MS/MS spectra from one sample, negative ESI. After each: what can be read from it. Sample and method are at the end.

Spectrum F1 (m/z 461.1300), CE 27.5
#1 167.0351 / 999 C8H7O4-
#2 135.0090 / 252
#3 91.0190 / 201
#4 59.0138 / 182 C2H3O2-
#5 89.0245 / 150 C3H5O3-
#6 71.0139 / 125 C3H3O2-
#7 461.1292 / 123 C19H25O13- precursor
#8 293.0878 / 120 C11H17O9-
#9 121.0297 / 70 C7H5O2-
#10 123.0454 / 55 C7H7O2-
Identity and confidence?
Best ion formula, uncertain: C19H25O13-.

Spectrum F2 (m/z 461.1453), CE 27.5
#1 119.0504 / 999 C8H7O-
#2 163.0402 / 586 C9H7O3-
#3 271.0608 / 580 C15H11O5-
#4 59.0137 / 399 C2H3O2-
#5 61.9883 / 323
#6 151.0038 / 244
#7 107.0140 / 83
#8 93.0347 / 81 C6H5O-
#9 401.2286 / 81
#10 272.0642 / 80
Best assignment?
The ion is C23H25O10-.

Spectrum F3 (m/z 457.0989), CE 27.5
#1 457.0981 / 999 C19H21O13- precursor
#2 337.0776 / 571 C12H17O11-
#3 277.0563 / 355 C10H13O9-
#4 137.0246 / 269 C7H5O3-
#5 113.9960 / 206 C4H2O4-•
#6 59.0138 / 200 C2H3O2-
#7 174.0171 / 192 C6H6O6-•
#8 119.0504 / 153 C8H7O-
#9 71.0139 / 147 C3H3O2-
#10 93.0346 / 134 C6H5O-
Identity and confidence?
Ion C19H21O13-, likely [M-H]- of C19H22O13; structure open.

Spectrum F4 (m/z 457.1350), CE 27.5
#1 457.1347 / 999 C20H25O12- precursor
#2 311.0983 / 579 C11H19O10-
#3 145.0297 / 389 C9H5O2-
#4 163.0402 / 348 C9H7O3-
#5 89.0245 / 338 C3H5O3-
#6 119.0503 / 287 C8H7O-
#7 205.0506 / 251 C11H9O4-
#8 161.0609 / 242 C10H9O2-
#9 59.0137 / 210 C2H3O2-
#10 71.0138 / 144 C3H3O2-
What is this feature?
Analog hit: Glucopyranoside, beta-L-fructofuranosyl 6-O-[(2E)-3-(4-hydroxyphenyl)-1-oxo-2-propen-1-yl]- | O=C(C=Cc1ccc(O)cc1)OCC1OC(OC2(CO)OC(CO)C(O)C2O)C(O)C(O)C1O | [M-H]- | delta -30.0106 | -CH2O. Ion C20H25O12-, neutral C20H26O12. Treat the relationship as a lead only.

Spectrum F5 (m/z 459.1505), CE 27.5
#1 145.0297 / 999 C9H5O2-
#2 459.1506 / 921 C20H27O12- precursor
#3 163.0402 / 343 C9H7O3-
#4 161.0246 / 286 C9H5O3-
#5 117.0348 / 238 C8H5O-
#6 119.0504 / 194 C8H7O-
#7 59.0138 / 99 C2H3O2-
#8 133.0297 / 89 C8H5O2-
#9 71.0138 / 74 C3H3O2-
#10 205.0508 / 70 C11H9O4-
What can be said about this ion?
Ion C20H27O12-, likely [M-H]- of C20H28O12; structure open.
Possible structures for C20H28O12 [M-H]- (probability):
- O=C(C=Cc1ccc(O)cc1)OCC1OC(OCC(O)C(O)C(O)CO)C(O)C(O)C1O (in silico), p=0.22
- not listed, p=0.78

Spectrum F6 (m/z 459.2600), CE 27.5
#1 59.0138 / 999 C2H3O2-
#2 285.0400 / 177
#3 255.0297 / 146
#4 145.0297 / 132 C9H5O2-
#5 227.0349 / 124 C13H7O4-
#6 284.0326 / 119
#7 71.0138 / 93 C3H3O2-
#8 151.0039 / 81
#9 107.0504 / 78 C7H7O-
#10 101.0245 / 70 C4H5O3-
What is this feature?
The ion is C23H39O9-.

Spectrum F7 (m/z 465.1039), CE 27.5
#1 125.0247 / 999 C6H5O3-
#2 303.0510 / 958 C15H11O7-
#3 285.0404 / 487 C15H9O6-
#4 59.0138 / 357
#5 151.0039 / 272
#6 153.0196 / 261 C7H5O4-
#7 275.0560 / 241 C14H11O6-
#8 405.2133 / 239
#9 178.9987 / 201
#10 177.0195 / 187 C9H5O4-
Annotation?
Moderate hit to Taxifolin 7-glucoside, O=C1c2c(O)cc(OC3OC(CO)C(O)C(O)C3O)cc2OC(c2ccc(O)c(O)c2)C1O; C21H22O12 as [M-H]-. The formula is firmer than the structure.

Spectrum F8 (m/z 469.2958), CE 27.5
#1 469.2955 / 999 C29H41O5- precursor
#2 439.2853 / 121 C28H39O4- (CH2O lost)
#3 440.2894 / 25
#4 393.2793 / 16 C27H37O2- (C2H4O3 lost)
#5 391.2642 / 6 C27H35O2- (C2H6O3 lost)
#6 394.2833 / 5
What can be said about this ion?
The ion is C29H41O5-.

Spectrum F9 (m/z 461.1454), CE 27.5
#1 145.0298 / 999 C9H5O2-
#2 307.0822 / 740 C15H15O7-
#3 153.0560 / 716 C8H9O3-
#4 123.0454 / 710 C7H7O2-
#5 61.9877 / 505
#6 161.0246 / 443 C9H5O3-
#7 117.0348 / 215 C8H5O-
#8 59.0131 / 187 C2H3O2-
#9 119.0504 / 164 C8H7O-
#10 133.0297 / 153 C8H5O2-
What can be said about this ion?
The ion is C23H25O10-.

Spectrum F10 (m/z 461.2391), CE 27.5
#1 59.0138 / 999 C2H3O2-
#2 71.0138 / 589 C3H3O2-
#3 101.0245 / 542 C4H5O3-
#4 163.0614 / 526 C6H11O5-
#5 89.0245 / 500 C3H5O3-
#6 205.0717 / 490 C8H13O6-
#7 119.0352 / 274 C4H7O4-
#8 143.0352 / 244 C6H7O4-
#9 73.0295 / 212 C3H5O2-
#10 113.0246 / 203 C5H5O3-
Which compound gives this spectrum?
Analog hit: Geranyl 6-O-alpha-L-arabinofuranosyl-beta-D-glucopyranoside | CC(C)=CCCC(C)=CCOC1OC(COC2OC(CO)C(O)C2O)C(O)C(O)C1O | [M-H]- | delta +14.0157 | +CH2. That gives C22H38O10 ([M-H]-). Suggests one more CH2 (methylated form or homolog). Treat the relationship as a lead only.

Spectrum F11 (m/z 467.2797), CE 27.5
#1 467.2797 / 999 C29H39O5- precursor
#2 449.2696 / 95 C29H37O4- (H2O lost)
#3 439.2852 / 91 C28H39O4- (CO lost)
#4 61.9882 / 70
#5 85.0295 / 40 C4H5O2-
#6 381.2430 / 31 C25H33O3- (C4H6O2 lost)
#7 409.2748 / 24 C27H37O3- (C2H2O2 lost)
#8 407.2585 / 19 C27H35O3- (C2H4O2 lost)
#9 421.2738 / 19 C28H37O3- (CH2O2 lost)
#10 59.0135 / 17 C2H3O2-
Which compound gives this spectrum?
The ion is C29H39O5-.

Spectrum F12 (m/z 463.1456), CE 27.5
#1 463.1454 / 999 C19H27O13- precursor
#2 137.0246 / 969 C7H5O3-
#3 93.0347 / 325 C6H5O-
#4 179.0352 / 309 C9H7O4-
#5 239.0561 / 237 C11H11O6-
#6 59.0138 / 108 C2H3O2-
#7 71.0138 / 101 C3H3O2-
#8 101.0245 / 92 C4H5O3-
#9 136.0167 / 73
#10 89.0244 / 60 C3H5O3-
Identity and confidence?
The ion is C19H27O13-.

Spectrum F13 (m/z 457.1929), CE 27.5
#1 397.1714 / 999 C16H29O11- (C2H4O2 lost)
#2 101.0245 / 535 C4H5O3-
#3 71.0138 / 519 C3H3O2-
#4 109.0296 / 448 C6H5O2-
#5 131.0715 / 427 C6H11O3-
#6 153.0195 / 427 C7H5O4-
#7 59.0138 / 376 C2H3O2-
#8 85.0296 / 269 C4H5O2-
#9 119.0503 / 264 C8H7O-
#10 235.1185 / 246 C10H19O6-
Annotation?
The ion is C18H33O13-.

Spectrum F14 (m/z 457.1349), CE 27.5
#1 161.0246 / 999 C9H5O3-
#2 383.0981 / 719 C17H19O10- (C3H6O2 lost)
#3 133.0296 / 219 C8H5O2-
#4 457.1350 / 196 C20H25O12- precursor
#5 179.0350 / 129 C9H7O4-
#6 135.0453 / 126 C8H7O2-
#7 145.0296 / 102 C9H5O2-
#8 311.0987 / 100 C11H19O10-
#9 163.0404 / 91 C9H7O3-
#10 59.0137 / 90 C2H3O2-
Annotation?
The ion is C20H25O12-.

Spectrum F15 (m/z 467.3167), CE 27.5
#1 467.3175 / 999 C30H43O4- precursor
#2 421.3112 / 771 C29H41O2- (CH2O2 lost)
#3 422.3142 / 133
#4 391.2643 / 50 C27H35O2- (C3H8O2 lost)
#5 407.2978 / 29
#6 423.3270 / 27
#7 405.2795 / 26
#8 287.2014 / 23
What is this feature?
The ion is C30H43O4-. Likely class: Prenol lipids.

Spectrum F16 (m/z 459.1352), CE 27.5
#1 117.0195 / 999 C4H5O4-
#2 73.0294 / 396 C3H5O2-
#3 116.9287 / 72
#4 99.0089 / 46 C4H3O3-
#5 165.0405 / 43 C5H9O6-
#6 118.0228 / 22
What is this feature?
Best ion formula, uncertain: C16H27O15-.

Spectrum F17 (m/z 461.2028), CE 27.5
#1 177.0922 / 999 C11H13O2-
#2 221.1183 / 754 C13H17O3-
#3 401.1816 / 637 C19H29O9- (C2H4O2 lost)
#4 239.1288 / 372 C13H19O4-
#5 59.0138 / 349 C2H3O2-
#6 149.0974 / 259 C10H13O-
#7 203.1079 / 220 C13H15O2-
#8 71.0138 / 181 C3H3O2-
#9 89.0244 / 121 C3H5O3-
#10 159.0819 / 118 C11H11O-
What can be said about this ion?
The ion is C21H33O11-.

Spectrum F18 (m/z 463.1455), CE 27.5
#1 463.1453 / 999 C19H27O13- precursor
#2 137.0245 / 927 C7H5O3-
#3 93.0346 / 340 C6H5O-
#4 179.0350 / 321 C9H7O4-
#5 239.0560 / 292 C11H11O6-
#6 59.0138 / 124 C2H3O2-
#7 71.0138 / 98 C3H3O2-
#8 101.0245 / 92 C4H5O3-
#9 136.0166 / 80
#10 89.0244 / 76 C3H5O3-
Identity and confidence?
The ion is C19H27O13-. Likely class: Fatty Acyls.

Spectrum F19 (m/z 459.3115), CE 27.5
#1 459.3117 / 999 C28H43O5- precursor
#2 399.2906 / 650 C26H39O3- (C2H4O2 lost)
#3 59.0138 / 200 C2H3O2-
#4 400.2939 / 101
#5 381.2797 / 94 C26H37O2- (C2H6O3 lost)
#6 73.0295 / 33 C3H5O2-
#7 353.2863 / 24
#8 382.2814 / 17
Identity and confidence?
The ion is C28H43O5-.

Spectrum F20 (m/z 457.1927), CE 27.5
#1 397.1715 / 999 C16H29O11- (C2H4O2 lost)
#2 71.0138 / 563 C3H3O2-
#3 101.0245 / 488 C4H5O3-
#4 131.0716 / 445 C6H11O3-
#5 59.0138 / 425 C2H3O2-
#6 109.0297 / 358 C6H5O2-
#7 153.0195 / 329 C7H5O4-
#8 119.0503 / 308 C8H7O-
#9 85.0295 / 256 C4H5O2-
#10 163.0402 / 256 C9H7O3-
What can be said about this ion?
The ion is C18H33O13-.

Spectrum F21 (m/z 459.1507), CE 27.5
#1 145.0297 / 999 C9H5O2-
#2 459.1507 / 765 C20H27O12- precursor
#3 163.0402 / 334 C9H7O3-
#4 117.0347 / 241 C8H5O-
#5 119.0504 / 206 C8H7O-
#6 161.0245 / 136 C9H5O3-
#7 59.0138 / 86 C2H3O2-
#8 146.0330 / 57
#9 71.0138 / 51 C3H3O2-
#10 205.0506 / 51 C11H9O4-
Annotation?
Ion C20H27O12-, likely [M-H]- of C20H28O12; structure open. Likely class: Fatty Acyls.
Possible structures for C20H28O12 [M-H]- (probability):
- O=C(C=Cc1ccc(O)cc1)OCC1OC(OCC(O)C(O)C(O)CO)C(O)C(O)C1O (in silico), p=0.22
- not listed, p=0.78

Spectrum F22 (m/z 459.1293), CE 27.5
#1 145.0296 / 999 C9H5O2-
#2 117.0348 / 265 C8H5O-
#3 415.1396 / 241 C22H23O8- (CO2 lost)
#4 307.0822 / 154 C15H15O7-
#5 107.0504 / 92 C7H7O-
#6 119.0504 / 79 C8H7O-
#7 459.1310 / 64 C23H23O10- precursor
#8 163.0402 / 59 C9H7O3-
#9 146.0331 / 49
#10 61.9883 / 41
What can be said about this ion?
Ion C23H23O10-, likely [M-H]- of C23H24O10; structure open.

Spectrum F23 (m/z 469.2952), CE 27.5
#1 469.2953 / 999 C29H41O5- precursor
#2 451.2849 / 130 C29H39O4- (H2O lost)
#3 439.2837 / 34
#4 87.0452 / 29 C4H7O2-
#5 61.9883 / 26
#6 452.2894 / 23
#7 57.0343 / 20 C3H5O-
#8 423.2902 / 11 C28H39O3- (CH2O2 lost)
#9 59.0136 / 10 C2H3O2-
#10 85.0293 / 10 C4H5O2-
Identity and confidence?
The ion is C29H41O5-.

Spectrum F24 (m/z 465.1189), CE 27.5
#1 341.0665 / 999 C18H13O7-
#2 465.1184 / 389 C25H21O9- precursor
#3 189.0193 / 299
#4 177.0194 / 245 C9H5O4-
#5 217.0141 / 235
#6 137.0245 / 219 C7H5O3-
#7 123.0454 / 193 C7H7O2-
#8 109.0296 / 192 C6H5O2-
#9 59.0138 / 153 C2H3O2-
#10 61.9883 / 132
What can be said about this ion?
The ion is C25H21O9-.

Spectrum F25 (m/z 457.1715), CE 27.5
#1 457.1712 / 999 C21H29O11- precursor
#2 168.0065 / 630 C7H4O5-•
#3 125.0246 / 595 C6H5O3-
#4 149.9960 / 306
#5 124.0168 / 185 C6H4O3-•
#6 123.0090 / 60
#7 169.0134 / 45
#8 59.0137 / 42 C2H3O2-
#9 439.1598 / 33 C21H27O10- (H2O lost)
#10 69.0346 / 30 C4H5O-
Best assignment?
Ion C21H29O11-, likely [M-H]- of C21H30O11; structure open.

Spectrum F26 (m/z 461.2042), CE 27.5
#1 461.2018 / 999 C21H33O11- precursor
#2 59.0138 / 228 C2H3O2-
#3 145.0297 / 197 C9H5O2-
#4 183.1026 / 179 C10H15O3-
#5 225.1133 / 173 C12H17O4-
#6 88.9882 / 159 C2HO4-
#7 71.0138 / 156 C3H3O2-
#8 127.0767 / 154 C7H11O2-
#9 155.0712 / 121 C8H11O3-
#10 155.1078 / 108 C9H15O2-
What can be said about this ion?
The ion is C21H33O11-.

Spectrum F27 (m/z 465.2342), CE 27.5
#1 89.0245 / 999 C3H5O3-
#2 59.0137 / 870 C2H3O2-
#3 149.0456 / 713 C5H9O5-
#4 71.0138 / 659 C3H3O2-
#5 101.0245 / 480 C4H5O3-
#6 465.2372 / 475 C21H37O11- precursor
#7 131.0351 / 280 C5H7O4-
#8 61.9883 / 242
#9 99.0088 / 222 C4H3O3-
#10 191.0561 / 176 C7H11O6-
What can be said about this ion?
The ion is C21H37O11-.

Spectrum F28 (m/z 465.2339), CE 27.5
#1 59.0138 / 999 C2H3O2-
#2 89.0245 / 122 C3H5O3-
#3 405.2133 / 71 C19H33O9- (C2H4O2 lost)
#4 71.0138 / 67 C3H3O2-
#5 101.0245 / 52 C4H5O3-
#6 119.0351 / 50 C4H7O4-
#7 179.0562 / 45 C6H11O6-
#8 113.0247 / 38
What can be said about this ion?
The ion is C21H37O11-.

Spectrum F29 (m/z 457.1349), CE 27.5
#1 457.1346 / 999 C20H25O12- precursor
#2 161.0247 / 392 C9H5O3-
#3 59.0138 / 365 C2H3O2-
#4 89.0245 / 329 C3H5O3-
#5 163.0403 / 296 C9H7O3-
#6 145.0297 / 295 C9H5O2-
#7 311.0987 / 290 C11H19O10-
#8 71.0138 / 253 C3H3O2-
#9 161.0607 / 246 C10H9O2-
#10 119.0504 / 244 C8H7O-
Best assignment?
Ion C20H25O12-, likely [M-H]- of C20H26O12; structure open.

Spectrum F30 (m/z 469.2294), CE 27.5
#1 277.1655 / 999 C13H25O6-
#2 59.0138 / 972 C2H3O2-
#3 409.2078 / 932 C18H33O10- (C2H4O2 lost)
#4 101.0246 / 515 C4H5O3-
#5 71.0138 / 487 C3H3O2-
#6 131.0352 / 409 C5H7O4-
#7 271.0611 / 256
#8 85.0296 / 223 C4H5O2-
#9 113.0246 / 176 C5H5O3-
#10 89.0245 / 170 C3H5O3-
What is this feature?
The ion is C20H37O12-.

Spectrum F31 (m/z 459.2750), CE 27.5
#1 459.2742 / 999 C27H39O6- precursor
#2 399.2539 / 568 C25H35O4- (C2H4O2 lost)
#3 59.0144 / 147 C2H3O2-
#4 381.2434 / 93 C25H33O3- (C2H6O3 lost)
#5 400.2576 / 80
#6 337.2539 / 41 C24H33O-
#7 73.0303 / 28 C3H5O2-
#8 353.2493 / 24 C24H33O2-
#9 382.2462 / 17
#10 83.0511 / 16
Best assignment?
The ion is C27H39O6-.

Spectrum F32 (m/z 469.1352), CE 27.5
#1 469.1349 / 999 C21H25O12- precursor
#2 152.0117 / 639 C7H4O4-•
#3 108.0219 / 491 C6H4O2-•
#4 109.0298 / 334 C6H5O2-
#5 153.0197 / 256 C7H5O4-
#6 109.0661 / 143
#7 315.0721 / 114
#8 127.0766 / 76 C7H11O2-
#9 61.9883 / 49
#10 71.0138 / 41 C3H3O2-
What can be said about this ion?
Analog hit: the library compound | COc1cc(C(=O)O)ccc1OC1OC(COC(=O)c2ccc(O)c(O)c2)C(O)C(O)C1O | [M-H]- | delta +4.0313 | +H4. Formula C21H26O12, [M-H]-. The link is tentative. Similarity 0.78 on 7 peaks.

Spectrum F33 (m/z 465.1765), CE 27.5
#1 137.0246 / 999 C7H5O3-
#2 93.0347 / 651 C6H5O-
#3 341.0665 / 176
#4 145.0297 / 142 C9H5O2-
#5 59.0138 / 122 C2H3O2-
#6 61.9883 / 101
#7 189.0194 / 77
#8 465.1777 / 69 C23H29O10- precursor
#9 217.0140 / 54
#10 177.0194 / 45 C9H5O4-
What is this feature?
The ion is C23H29O10-.

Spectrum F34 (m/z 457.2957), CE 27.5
#1 457.2949 / 999 C28H41O5- precursor
#2 397.2748 / 235 C26H37O3- (C2H4O2 lost)
#3 413.3060 / 141 C27H41O3- (CO2 lost)
#4 59.0138 / 70 C2H3O2-
#5 439.2831 / 59
#6 398.2774 / 27
#7 57.0345 / 22 C3H5O-
#8 414.3118 / 19
#9 440.2852 / 9
#10 70.9279 / 6
Annotation?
The ion is C28H41O5-.

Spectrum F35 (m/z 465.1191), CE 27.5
#1 341.0667 / 999 C18H13O7-
#2 465.1190 / 542 C25H21O9- precursor
#3 189.0195 / 515
#4 217.0142 / 397
#5 177.0195 / 246 C9H5O4-
#6 123.0454 / 208 C7H7O2-
#7 109.0297 / 164 C6H5O2-
#8 219.0297 / 141 C11H7O5-
#9 190.0270 / 129 C10H6O4-•
#10 191.0350 / 127 C10H7O4-
What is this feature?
Ion C25H21O9-, likely [M-H]- of C25H22O9; structure open.

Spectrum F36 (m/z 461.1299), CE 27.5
#1 461.1296 / 999 C19H25O13- precursor
#2 152.0116 / 952 C7H4O4-•
#3 137.0245 / 703 C7H5O3-
#4 108.0218 / 467 C6H4O2-•
#5 93.0346 / 224 C6H5O-
#6 109.0299 / 136 C6H5O2-
#7 59.0138 / 114 C2H3O2-
#8 71.0138 / 100 C3H3O2-
#9 89.0245 / 69 C3H5O3-
#10 101.0244 / 57 C4H5O3-
Which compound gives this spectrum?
The ion is C19H25O13-.

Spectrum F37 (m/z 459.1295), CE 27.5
#1 175.0402 / 999 C10H7O3-
#2 160.0168 / 695
#3 59.0138 / 490 C2H3O2-
#4 193.0508 / 205 C10H9O4-
#5 132.0219 / 164
#6 134.0376 / 122 C8H6O2-•
#7 121.0297 / 100 C7H5O2-
#8 135.0456 / 90 C8H7O2-
#9 61.9883 / 72
#10 217.0506 / 68 C12H9O4-
Identity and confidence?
Ion C23H23O10-, likely [M-H]- of C23H24O10; structure open.
Possible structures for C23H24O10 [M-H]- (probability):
- COc1cc(C=CC(=O)OC2C(O)OC(COC(=O)c3ccccc3)C(O)C2O)ccc1O (in silico), p=0.09
- COc1cc(C=CC(=O)OC2C(OC(=O)c3ccccc3)OC(CO)C(O)C2O)ccc1O (in silico), p=0.05
- COc1cc(C=CC(=O)OC2C(O)C(CO)OC(O)C2OC(=O)c2ccccc2)ccc1O (in silico), p=0.03
- not listed, p=0.83

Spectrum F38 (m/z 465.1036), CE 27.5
#1 125.0246 / 999 C6H5O3-
#2 465.1035 / 979 C21H21O12- precursor
#3 61.9883 / 290
#4 285.0402 / 256 C15H9O6-
#5 59.0138 / 244 C2H3O2-
#6 437.1088 / 184 C20H21O11- (CO lost)
#7 152.0117 / 159 C7H4O4-•
#8 259.0610 / 130 C14H11O5-
#9 57.0345 / 125 C3H5O-
#10 151.0040 / 112
Best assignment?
The ion is C21H21O12-. Likely class: Flavonoids.
